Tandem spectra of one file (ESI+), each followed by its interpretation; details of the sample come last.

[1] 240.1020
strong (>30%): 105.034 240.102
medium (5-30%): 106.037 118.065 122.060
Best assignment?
Likely formula C15H13NO2 ([M+H]+, ion C15H14NO2+). Confidence 0.89. RT 260 s.
Peaks:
- 105.034 C7H5O+
- 118.065 C8H8N+
- 122.060 C7H8NO+
- 240.102 C15H14NO2+ (precursor)

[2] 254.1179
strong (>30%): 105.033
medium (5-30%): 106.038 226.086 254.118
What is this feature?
The ion is C16H16NO2+. Confidence 0.98. RT 266 s.
Peaks:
- 105.033 C7H5O+
- 226.086 C14H12NO2+ (loss of C2H4)
- 254.118 C16H16NO2+ (precursor)

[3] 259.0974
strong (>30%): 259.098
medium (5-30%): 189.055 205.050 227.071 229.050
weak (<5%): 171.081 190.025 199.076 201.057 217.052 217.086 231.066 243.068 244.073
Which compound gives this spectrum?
Likely formula C15H14O4 ([M+H]+, ion C15H15O4+). Confidence 0.88. RT 279 s.
Peaks:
- 171.081 C12H11O+ (loss of C3H4O3)
- 189.055 C11H9O3+ (loss of C4H6O)
- 190.025 C10H6O4+•
- 199.076 C13H11O2+ (loss of C2H4O2)
- 205.050 C11H9O4+ (loss of C4H6)
- 217.086 C13H13O3+ (loss of C2H2O)
- 227.071 C14H11O3+ (loss of CH4O)
- 229.050 C13H9O4+ (loss of C2H6)
- 231.066 C13H11O4+ (loss of C2H4)
- 244.073 C14H12O4+•
- 259.098 C15H15O4+ (precursor)
Ranked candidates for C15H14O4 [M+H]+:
- 0.24 Xanthoxyletin, COc1c2c(cc3oc(=O)ccc13)OC(C)(C)C=C2
- 0.07 5-Methoxyseselin, COc1cc2c(c3oc(=O)ccc13)C=CC(C)(C)O2
- 0.69 other

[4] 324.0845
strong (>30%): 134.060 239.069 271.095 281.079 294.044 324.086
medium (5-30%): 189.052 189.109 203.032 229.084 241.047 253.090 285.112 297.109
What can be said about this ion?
The ion is C16H15NNaO5+. Another ion of the same compound would help confirm this. Confidence 0.91. RT 281 s.
Peaks:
- 134.060 C8H8NO+
- 189.052 C9H10NaO3+
- 203.032 C9H8NaO4+
- 241.047 C12H10NaO4+ (loss of C4H5NO)
- 271.095 C16H15O4+ (loss of NNaO)
- 281.079 C15H14NaO4+ (loss of HNCO)
- 324.086 C16H15NNaO5+ (precursor)

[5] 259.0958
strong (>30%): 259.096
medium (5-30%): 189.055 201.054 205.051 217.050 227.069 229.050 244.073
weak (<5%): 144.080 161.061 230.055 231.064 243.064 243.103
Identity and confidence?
The ion is C15H15O4+. Class: Coumarins and derivatives. Confidence 1.00. RT 284 s.
Peaks:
- 189.055 C11H9O3+ (loss of C4H6O)
- 201.054 C12H9O3+ (loss of C3H6O)
- 205.051 C11H9O4+ (loss of C4H6)
- 217.050 C12H9O4+ (loss of C3H6)
- 227.069 C14H11O3+ (loss of CH4O)
- 229.050 C13H9O4+ (loss of C2H6)
- 231.064 C13H11O4+ (loss of C2H4)
- 243.064 C14H11O4+ (loss of CH4)
- 244.073 C14H12O4+•
- 259.096 C15H15O4+ (precursor)

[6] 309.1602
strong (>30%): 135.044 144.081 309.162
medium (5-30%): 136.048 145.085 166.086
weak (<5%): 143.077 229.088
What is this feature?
Likely formula C19H20N2O2 ([M+H]+, ion C19H21N2O2+). Confidence 0.97. RT 296 s.
Peaks:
- 135.044 C8H7O2+
- 144.081 C10H10N+
- 166.086 C9H12NO2+
- 309.162 C19H21N2O2+ (precursor)
Ranked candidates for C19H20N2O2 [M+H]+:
- 0.30 N-[2-(1H-indol-3-yl)ethyl]-2-methoxy-N-methylbenzamide, COc1ccccc1C(=O)N(C)CCc1c[nH]c2ccccc12
- 0.07 N-[2-(1H-indol-3-yl)ethyl]-4-methoxy-N-methylbenzamide, COc1ccc(C(=O)N(C)CCc2c[nH]c3ccccc23)cc1
- 0.63 other

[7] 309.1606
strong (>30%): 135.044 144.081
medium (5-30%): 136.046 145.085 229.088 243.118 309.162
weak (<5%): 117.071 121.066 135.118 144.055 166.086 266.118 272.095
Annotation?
Likely formula C19H20N2O2 ([M+H]+, ion C19H21N2O2+). Confidence 0.96. RT 297 s.
Peaks:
- 135.044 C8H7O2+
- 135.118 C10H15+
- 144.081 C10H10N+
- 309.162 C19H21N2O2+ (precursor)
Ranked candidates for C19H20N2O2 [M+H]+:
- 0.30 N-[2-(1H-indol-3-yl)ethyl]-2-methoxy-N-methylbenzamide, COc1ccccc1C(=O)N(C)CCc1c[nH]c2ccccc12
- 0.07 N-[2-(1H-indol-3-yl)ethyl]-4-methoxy-N-methylbenzamide, COc1ccc(C(=O)N(C)CCc2c[nH]c3ccccc23)cc1
- 0.63 other

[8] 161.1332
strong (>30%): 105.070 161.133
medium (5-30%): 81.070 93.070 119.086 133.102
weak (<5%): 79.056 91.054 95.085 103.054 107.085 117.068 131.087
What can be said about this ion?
The ion is C12H17+. Confidence 0.99. RT 297 s.
Peaks:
- 81.070 C6H9+ (loss of C6H8)
- 91.054 C7H7+ (loss of C5H10)
- 93.070 C7H9+ (loss of C5H8)
- 95.085 C7H11+ (loss of C5H6)
- 105.070 C8H9+ (loss of C4H8)
- 107.085 C8H11+ (loss of C4H6)
- 119.086 C9H11+ (loss of C3H6)
- 133.102 C10H13+ (loss of C2H4)
- 161.133 C12H17+ (precursor)

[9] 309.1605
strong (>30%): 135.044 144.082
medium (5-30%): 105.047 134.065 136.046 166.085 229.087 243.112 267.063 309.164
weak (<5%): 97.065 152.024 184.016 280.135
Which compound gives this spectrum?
Likely formula C19H20N2O2 ([M+H]+, ion C19H21N2O2+). Confidence 0.91. RT 298 s.
Peaks:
- 97.065 C6H9O+
- 135.044 C8H7O2+
- 166.085 C9H12NO2+
- 229.087 C17H11N+•
- 243.112 C14H15N2O2+ (loss of C5H6)

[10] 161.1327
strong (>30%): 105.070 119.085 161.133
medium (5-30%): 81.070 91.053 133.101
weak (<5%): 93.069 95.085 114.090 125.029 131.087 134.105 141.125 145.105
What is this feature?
The ion is C12H17+. Confidence 0.99. RT 299 s.
Peaks:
- 81.070 C6H9+ (loss of C6H8)
- 91.053 C7H7+ (loss of C5H10)
- 93.069 C7H9+ (loss of C5H8)
- 95.085 C7H11+ (loss of C5H6)
- 105.070 C8H9+ (loss of C4H8)
- 119.085 C9H11+ (loss of C3H6)
- 133.101 C10H13+ (loss of C2H4)
- 161.133 C12H17+ (precursor)

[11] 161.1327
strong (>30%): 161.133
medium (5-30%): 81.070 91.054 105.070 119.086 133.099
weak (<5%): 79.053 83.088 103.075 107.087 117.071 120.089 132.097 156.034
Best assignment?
The ion is C12H17+. Confidence 1.00. RT 301 s.
Peaks:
- 79.053 C6H7+ (loss of C6H10)
- 81.070 C6H9+ (loss of C6H8)
- 91.054 C7H7+ (loss of C5H10)
- 105.070 C8H9+ (loss of C4H8)
- 117.071 C9H9+ (loss of C3H8)
- 119.086 C9H11+ (loss of C3H6)
- 161.133 C12H17+ (precursor)
Ranked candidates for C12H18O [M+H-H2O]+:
- 0.06 1-ethenyl-2-methyl-5-prop-1-en-2-ylcyclohex-2-en-1-ol, C=CC1(O)CC(C(=C)C)CC=C1C
- 0.06 CC1(C)C2CC=C(C3(O)CC3)C1C2
- 0.04 3-(6,6-dimethyl-2-bicyclo[3.1.1]hept-2-enyl)prop-2-en-1-ol, CC1(C)C2CC=C(C=CCO)C1C2
- 0.03 4,7-dimethyl-2,3,4,4a,5,6-hexahydronaphthalen-2-ol, CC1=CC2=CC(O)CC(C)C2CC1
- 0.81 other

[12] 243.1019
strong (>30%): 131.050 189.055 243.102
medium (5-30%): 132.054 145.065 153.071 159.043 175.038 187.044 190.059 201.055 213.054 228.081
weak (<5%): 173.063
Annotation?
The ion is C15H15O3+. Class: Coumarins and derivatives. Confidence 1.00. RT 303 s.
Peaks:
- 131.050 C9H7O+
- 145.065 C10H9O+ (loss of C5H6O2)
- 159.043 C10H7O2+ (loss of C5H8O)
- 175.038 C10H7O3+ (loss of C5H8)
- 189.055 C11H9O3+ (loss of C4H6)
- 201.055 C12H9O3+ (loss of C3H6)
- 213.054 C13H9O3+ (loss of C2H6)
- 243.102 C15H15O3+ (precursor)

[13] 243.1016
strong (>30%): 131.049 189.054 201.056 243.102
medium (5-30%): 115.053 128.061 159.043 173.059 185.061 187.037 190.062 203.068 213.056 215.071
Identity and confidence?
The ion is C15H15O3+. Class: Coumarins and derivatives. Confidence 1.00. RT 304 s.
Peaks:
- 128.061 C10H8+•
- 131.049 C9H7O+
- 159.043 C10H7O2+ (loss of C5H8O)
- 173.059 C11H9O2+ (loss of C4H6O)
- 189.054 C11H9O3+ (loss of C4H6)
- 190.062 C11H10O3+•
- 213.056 C13H9O3+ (loss of C2H6)
- 215.071 C13H11O3+ (loss of C2H4)
- 243.102 C15H15O3+ (precursor)

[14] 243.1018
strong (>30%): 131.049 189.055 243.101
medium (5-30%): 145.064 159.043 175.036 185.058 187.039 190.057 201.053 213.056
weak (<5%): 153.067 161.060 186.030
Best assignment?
The ion is C15H15O3+. Class: Coumarins and derivatives. Confidence 1.00. RT 307 s.
Peaks:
- 131.049 C9H7O+
- 145.064 C10H9O+ (loss of C5H6O2)
- 161.060 C10H9O2+ (loss of C5H6O)
- 187.039 C11H7O3+ (loss of C4H8)
- 189.055 C11H9O3+ (loss of C4H6)
- 213.056 C13H9O3+ (loss of C2H6)
- 243.101 C15H15O3+ (precursor)

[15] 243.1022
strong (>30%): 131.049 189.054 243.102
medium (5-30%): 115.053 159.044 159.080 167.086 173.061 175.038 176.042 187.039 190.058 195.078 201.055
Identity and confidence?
The ion is C15H15O3+. Class: Coumarins and derivatives. Confidence 1.00. RT 310 s.
Peaks:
- 131.049 C9H7O+
- 159.044 C10H7O2+ (loss of C5H8O)
- 159.080 C11H11O+ (loss of C4H4O2)
- 167.086 C13H11+ (loss of C2H4O3)
- 173.061 C11H9O2+ (loss of C4H6O)
- 175.038 C10H7O3+ (loss of C5H8)
- 187.039 C11H7O3+ (loss of C4H8)
- 189.054 C11H9O3+ (loss of C4H6)
- 201.055 C12H9O3+ (loss of C3H6)
- 243.102 C15H15O3+ (precursor)

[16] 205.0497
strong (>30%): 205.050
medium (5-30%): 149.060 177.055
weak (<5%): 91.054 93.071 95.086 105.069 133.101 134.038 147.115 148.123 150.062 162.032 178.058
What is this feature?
The ion is C11H9O4+. Confidence 0.98. RT 317 s.
Peaks:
- 91.054 C7H7+
- 105.069 C8H9+ (loss of C3O4)
- 149.060 C9H9O2+ (loss of C2O2)
- 162.032 C9H6O3+•
- 177.055 C10H9O3+ (loss of CO)
- 205.050 C11H9O4+ (precursor)

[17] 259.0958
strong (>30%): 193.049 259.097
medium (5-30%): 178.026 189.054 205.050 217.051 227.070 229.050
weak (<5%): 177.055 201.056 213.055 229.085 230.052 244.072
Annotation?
The ion is C15H15O4+. Confidence 1.00. RT 326 s.
Peaks:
- 177.055 C10H9O3+ (loss of C5H6O)
- 178.026 C9H6O4+•
- 189.054 C11H9O3+ (loss of C4H6O)
- 193.049 C10H9O4+ (loss of C5H6)
- 205.050 C11H9O4+ (loss of C4H6)
- 213.055 C13H9O3+ (loss of C2H6O)
- 217.051 C12H9O4+ (loss of C3H6)
- 227.070 C14H11O3+ (loss of CH4O)
- 229.050 C13H9O4+ (loss of C2H6)
- 229.085 C14H13O3+ (loss of CH2O)
- 259.097 C15H15O4+ (precursor)

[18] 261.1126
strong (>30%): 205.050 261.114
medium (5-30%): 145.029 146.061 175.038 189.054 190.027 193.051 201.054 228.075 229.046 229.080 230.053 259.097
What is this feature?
Likely formula C15H16O4 ([M+H]+, ion C15H17O4+). Confidence 0.95. RT 331 s.
Peaks:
- 145.029 C9H5O2+
- 175.038 C10H7O3+ (loss of C5H10O)
- 189.054 C11H9O3+ (loss of C4H8O)
- 190.027 C10H6O4+•
- 193.051 C10H9O4+ (loss of C5H8)
- 201.054 C12H9O3+ (loss of C3H8O)
- 205.050 C11H9O4+ (loss of C4H8)
- 261.114 C15H17O4+ (precursor)
Ranked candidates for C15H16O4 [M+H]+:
- 0.11 5-hydroxy-7-methoxy-6-(3-methylbut-2-enyl)chromen-2-one, COc1cc2oc(=O)ccc2c(O)c1CC=C(C)C
- 0.89 other

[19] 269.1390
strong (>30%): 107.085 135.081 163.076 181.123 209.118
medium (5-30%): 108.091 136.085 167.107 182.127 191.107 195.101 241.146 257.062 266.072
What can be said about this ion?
The ion is C14H21O5+. Confidence 1.00. RT 333 s.
Peaks:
- 107.085 C8H11+
- 135.081 C9H11O+
- 163.076 C10H11O2+
- 167.107 C10H15O2+
- 181.123 C11H17O2+ (loss of C3H4O3)
- 191.107 C12H15O2+ (loss of C2H6O3)
- 195.101 C11H15O3+ (loss of C3H6O2)
- 209.118 C12H17O3+ (loss of C2H4O2)

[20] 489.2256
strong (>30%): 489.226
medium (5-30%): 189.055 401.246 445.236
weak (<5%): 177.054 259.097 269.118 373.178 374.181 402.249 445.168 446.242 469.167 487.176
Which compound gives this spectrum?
Likely formula C28H34O6 ([M+Na]+, ion C28H34NaO6+). Confidence 0.95. RT 335 s.
Peaks:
- 177.054 C10H9O3+
- 189.055 C11H9O3+
- 259.097 C15H15O4+
- 269.118 C17H17O3+
- 445.236 C27H34NaO4+ (loss of CO2)
- 489.226 C28H34NaO6+ (precursor)

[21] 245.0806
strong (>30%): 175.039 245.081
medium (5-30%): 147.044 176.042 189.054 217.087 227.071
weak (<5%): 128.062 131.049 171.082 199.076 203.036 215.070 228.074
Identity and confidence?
The ion is C14H13O4+. Class: Coumarins and derivatives. May be an in-source fragment. Confidence 1.00. RT 352 s.
Peaks:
- 131.049 C9H7O+
- 147.044 C9H7O2+ (loss of C5H6O2)
- 175.039 C10H7O3+ (loss of C4H6O)
- 189.054 C11H9O3+ (loss of C3H4O)
- 199.076 C13H11O2+ (loss of CH2O2)
- 217.087 C13H13O3+ (loss of CO)
- 227.071 C14H11O3+ (loss of H2O)
- 245.081 C14H13O4+ (precursor)

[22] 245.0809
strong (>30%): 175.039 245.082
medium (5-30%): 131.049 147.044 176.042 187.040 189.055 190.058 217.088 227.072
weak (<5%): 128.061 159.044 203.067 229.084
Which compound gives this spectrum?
The ion is C14H13O4+. Class: Coumarins and derivatives. May be an in-source fragment. Confidence 1.00. RT 353 s.
Peaks:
- 131.049 C9H7O+
- 147.044 C9H7O2+ (loss of C5H6O2)
- 159.044 C10H7O2+ (loss of C4H6O2)
- 175.039 C10H7O3+ (loss of C4H6O)
- 187.040 C11H7O3+ (loss of C3H6O)
- 189.055 C11H9O3+ (loss of C3H4O)
- 245.082 C14H13O4+ (precursor)

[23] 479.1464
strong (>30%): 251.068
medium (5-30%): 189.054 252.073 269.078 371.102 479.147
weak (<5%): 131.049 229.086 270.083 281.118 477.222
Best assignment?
The ion is C28H24NaO6+. Class: Coumarins and derivatives. Confidence 0.99. RT 354 s.
Peaks:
- 131.049 C9H7O+
- 189.054 C11H9O3+
- 251.068 C14H12NaO3+
- 269.078 C14H14NaO4+
- 371.102 C25H16NaO2+
- 479.147 C28H24NaO6+ (precursor)

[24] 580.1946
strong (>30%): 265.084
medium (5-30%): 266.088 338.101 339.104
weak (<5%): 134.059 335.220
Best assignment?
Not annotated. RT 359 s.

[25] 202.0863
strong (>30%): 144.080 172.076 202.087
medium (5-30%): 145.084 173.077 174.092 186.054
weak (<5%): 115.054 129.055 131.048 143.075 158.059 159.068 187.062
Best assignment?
The ion is C12H12NO2+. Confidence 0.99. RT 373 s.
Peaks:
- 115.054 C9H7+ (loss of C3H5NO2)
- 144.080 C10H10N+ (loss of C2H2O2)
- 172.076 C11H10NO+ (loss of CH2O)
- 174.092 C11H12NO+ (loss of CO)
- 186.054 C11H8NO2+ (loss of CH4)
- 202.087 C12H12NO2+ (precursor)

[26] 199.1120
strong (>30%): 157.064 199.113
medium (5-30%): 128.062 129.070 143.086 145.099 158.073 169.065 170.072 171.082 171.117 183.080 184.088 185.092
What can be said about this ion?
The ion is C14H15O+. Confidence 1.00. RT 381 s.
Peaks:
- 128.062 C10H8+•
- 129.070 C10H9+ (loss of C4H6O)
- 143.086 C11H11+ (loss of C3H4O)
- 157.064 C11H9O+ (loss of C3H6)
- 158.073 C11H10O+•
- 169.065 C12H9O+ (loss of C2H6)
- 170.072 C12H10O+•
- 171.117 C13H15+ (loss of CO)
- 183.080 C13H11O+ (loss of CH4)
- 184.088 C13H12O+•
- 199.113 C14H15O+ (precursor)

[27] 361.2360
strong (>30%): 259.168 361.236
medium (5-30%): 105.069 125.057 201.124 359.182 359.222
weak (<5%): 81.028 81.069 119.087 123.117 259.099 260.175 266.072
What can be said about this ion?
Likely formula C20H34O4 ([M+Na]+, ion C20H34NaO4+). Class: Prenol lipids. Confidence 0.93. RT 386 s.
Peaks:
- 81.069 C6H9+
- 105.069 C8H9+
- 123.117 C9H15+
- 125.057 C5H10NaO2+
- 201.124 C12H18NaO+
- 361.236 C20H34NaO4+ (precursor)

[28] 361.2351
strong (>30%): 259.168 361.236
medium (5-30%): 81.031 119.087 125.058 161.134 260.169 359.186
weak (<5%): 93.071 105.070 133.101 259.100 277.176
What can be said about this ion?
Likely formula C20H34O4 ([M+Na]+, ion C20H34NaO4+). Class: Prenol lipids. Confidence 0.95. RT 386 s.
Peaks:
- 81.031 C3H6NaO+
- 93.071 C7H9+
- 125.058 C5H10NaO2+
- 277.176 C15H26NaO3+ (loss of C5H8O)
- 361.236 C20H34NaO4+ (precursor)

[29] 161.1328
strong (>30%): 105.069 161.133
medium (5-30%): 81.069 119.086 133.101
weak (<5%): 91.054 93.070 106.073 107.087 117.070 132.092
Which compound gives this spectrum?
The ion is C12H17+. Confidence 1.00. RT 388 s.
Peaks:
- 81.069 C6H9+ (loss of C6H8)
- 91.054 C7H7+ (loss of C5H10)
- 93.070 C7H9+ (loss of C5H8)
- 105.069 C8H9+ (loss of C4H8)
- 117.070 C9H9+ (loss of C3H8)
- 119.086 C9H11+ (loss of C3H6)
- 133.101 C10H13+ (loss of C2H4)
- 161.133 C12H17+ (precursor)

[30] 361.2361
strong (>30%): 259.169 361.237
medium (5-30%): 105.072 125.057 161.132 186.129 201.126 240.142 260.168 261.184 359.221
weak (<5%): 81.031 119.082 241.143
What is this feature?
Likely formula C20H34O4 ([M+Na]+, ion C20H34NaO4+). Class: Prenol lipids. Confidence 0.92. RT 389 s.
Peaks:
- 81.031 C3H6NaO+
- 125.057 C5H10NaO2+
- 161.132 C12H17+
- 201.126 C12H18NaO+
- 259.169 C17H23O2+
- 261.184 C17H25O2+
- 361.237 C20H34NaO4+ (precursor)

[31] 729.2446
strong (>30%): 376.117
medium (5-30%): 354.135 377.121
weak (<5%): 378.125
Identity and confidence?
The ion is C40H38N2NaO10+. Confidence 0.92. RT 392 s.

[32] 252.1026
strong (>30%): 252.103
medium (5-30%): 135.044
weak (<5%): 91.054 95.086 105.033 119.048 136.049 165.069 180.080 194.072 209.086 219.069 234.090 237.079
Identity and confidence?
Likely formula C16H13NO2 ([M+H]+, ion C16H14NO2+). Confidence 0.85. RT 405 s.
Peaks:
- 91.054 C7H7+
- 105.033 C7H5O+
- 119.048 C8H7O+
- 135.044 C8H7O2+
- 165.069 C13H9+ (loss of C3H5NO2)
- 234.090 C16H12NO+ (loss of H2O)
- 237.079 C15H11NO2+•
- 252.103 C16H14NO2+ (precursor)

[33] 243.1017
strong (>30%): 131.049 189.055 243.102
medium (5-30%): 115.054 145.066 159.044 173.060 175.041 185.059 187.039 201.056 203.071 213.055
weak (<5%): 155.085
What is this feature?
The ion is C15H15O3+. Class: Coumarins and derivatives. Confidence 1.00. RT 429 s.
Peaks:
- 115.054 C9H7+
- 131.049 C9H7O+
- 145.066 C10H9O+ (loss of C5H6O2)
- 155.085 C12H11+ (loss of C3H4O3)
- 159.044 C10H7O2+ (loss of C5H8O)
- 173.060 C11H9O2+ (loss of C4H6O)
- 185.059 C12H9O2+ (loss of C3H6O)
- 187.039 C11H7O3+ (loss of C4H8)
- 189.055 C11H9O3+ (loss of C4H6)
- 203.071 C12H11O3+ (loss of C3H4)
- 213.055 C13H9O3+ (loss of C2H6)
- 243.102 C15H15O3+ (precursor)

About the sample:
Sample origin: Citrus sinensis
Instrument: maXis 4G
Preparation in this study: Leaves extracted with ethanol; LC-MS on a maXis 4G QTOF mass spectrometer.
Material: leaf
Extract: ethanol
Method: maXis 4G LC-MS
Project: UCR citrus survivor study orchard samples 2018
